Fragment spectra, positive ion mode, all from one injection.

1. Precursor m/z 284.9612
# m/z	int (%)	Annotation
63.0003	100
98.9846	77
125.0001	36
160.9766	47
183.1174	3
186.9925	3
197.1323	3
218.8311	5
222.9687	28	C4H10Cl2O4P+ (piece *OP(=O)(OCCCl)OCCCl)
225.1280	3
239.1069	2
239.1434	2
267.1382	2
284.9603	6	C6H13Cl3O4P+ precursor
ID: Putatively Tris(2-chloroethyl) phosphate (C6H12Cl3O4P, [M+H]+): O=P(OCCCl)(OCCCl)OCCCl. Elutes at 6.7 min.

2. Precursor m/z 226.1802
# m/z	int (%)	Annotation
55.0550	26	C4H7+
57.0706	21	C4H9+
67.0549	22	C5H7+
69.0706	34	C5H9+
81.0705	59	C6H9+
83.0861	70	C6H11+
93.0704	23	C7H9+
95.0860	52	C7H11+
97.1017	41	C7H13+
107.0860	38	C8H11+
121.1015	32	C9H13+
163.1482	55	C12H19+
180.1748	100	C12H22N+
226.1803	87	C13H24NO2+ precursor
ID: The ion is C13H24NO2+. (p = 1.00). Elutes at 6.7 min.

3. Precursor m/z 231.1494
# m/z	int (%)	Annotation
68.0501	5	C4H6N+
79.0548	14	C6H7+
105.0339	68	C7H5O+
110.0970	2
122.0603	100	C7H8NO+
157.1013	2
162.0914	31	C10H12NO+
171.1170	3
185.1331	3
231.1507	19	C14H19N2O+ precursor
ID: Ion C14H19N2O+, likely [M+H]+ of C14H18N2O; structure open. Likely class: Benzene and substituted derivatives. (p = 0.96). Elutes at 6.9 min.

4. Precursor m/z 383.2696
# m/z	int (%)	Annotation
62.9829	4
74.0973	29	C4H12N+
79.0542	4	C6H7+
93.0707	6	C7H9+
95.0860	5	C7H11+
107.0858	9	C8H11+
119.0496	39	C8H7O+
121.1016	5	C9H13+
145.1009	6	C11H13+
161.0975	5	C11H13O+
171.1168	6	C13H15+
177.0913	4	C11H13O2+
192.1384	100	C12H18NO+
291.9902	4
ID: The ion is C24H35N2O2+. Likely class: Benzene and substituted derivatives. (p = 0.99). Elutes at 7.0 min.

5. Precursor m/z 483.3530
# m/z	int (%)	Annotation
57.0342	6	C3H5O+
59.0498	100	C3H7O+
74.0971	15
75.1008	2
99.0807	2	C6H11O+
117.0913	16	C6H13O2+
218.0116	2
218.0358	2
ID: C24H50O9, seen as [M+H]+. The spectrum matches PPG (8), CC(O)COC(C)COC(C)COC(C)COC(C)COC(C)COC(C)COC(C)CO (MSI level 2). (Organic oxygen compounds / Organooxygen compounds). Elutes at 7.0 min.

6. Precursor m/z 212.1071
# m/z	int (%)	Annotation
91.0548	100	C7H7+
105.0339	14	C7H5O+
181.0650	3
212.1070	15	C14H14NO+ precursor
ID: The ion is C14H14NO+. Likely class: Benzene and substituted derivatives. (p = 1.00). Elutes at 7.1 min.

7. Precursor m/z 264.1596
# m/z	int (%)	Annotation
58.0659	75	C3H8N+
91.0548	100	C7H7+
101.0596	2
118.0866	68	C5H12NO2+
119.0859	90	C9H11+
147.0804	3
204.1390	9	C13H18NO+
226.8376	2
264.1609	7	C15H22NO3+ precursor
ID: Ion C15H22NO3+, likely [M+H]+ of C15H21NO3; structure open. (p = 0.97). Elutes at 7.1 min.
Chance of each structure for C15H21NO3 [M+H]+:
0.10 methyl 2-[(2-methyl-3-phenylpropanoyl)amino]butanoate, CCC(NC(=O)C(C)Cc1ccccc1)C(=O)OC
0.90 other

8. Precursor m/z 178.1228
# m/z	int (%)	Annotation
55.0549	2
57.0705	9	C4H9+
83.0857	4	C6H11+
85.0650	4	C5H9O+
88.0221	8
94.0657	100	C6H8N+
97.1014	4	C7H13+
132.0887	3
155.9329	2
160.0843	12
178.1223	49	C11H16NO+ precursor
ID: Ion C11H16NO+, likely [M+H]+ of C11H15NO; structure open. (p = 0.97). Elutes at 7.1 min.
Chance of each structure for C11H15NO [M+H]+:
0.07 N-phenylpentanamide, CCCCC(=O)Nc1ccccc1
0.05 3-methyl-N-phenylbutanamide, CC(C)CC(=O)Nc1ccccc1
0.88 other

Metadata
Source given for the study: environmental samples
Acquired on: Q Exactive HF
Preparation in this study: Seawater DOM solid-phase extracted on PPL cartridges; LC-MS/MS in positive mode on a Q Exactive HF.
Sample: extract: PPL solid-phase extraction; method: LC-MS/MS positive mode, Q Exactive HF; material: seawater dissolved organic matter; setting: ocean cast 43
Dataset: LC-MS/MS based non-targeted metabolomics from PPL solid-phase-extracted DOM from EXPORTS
Tags: DOM, LC-MS/MS
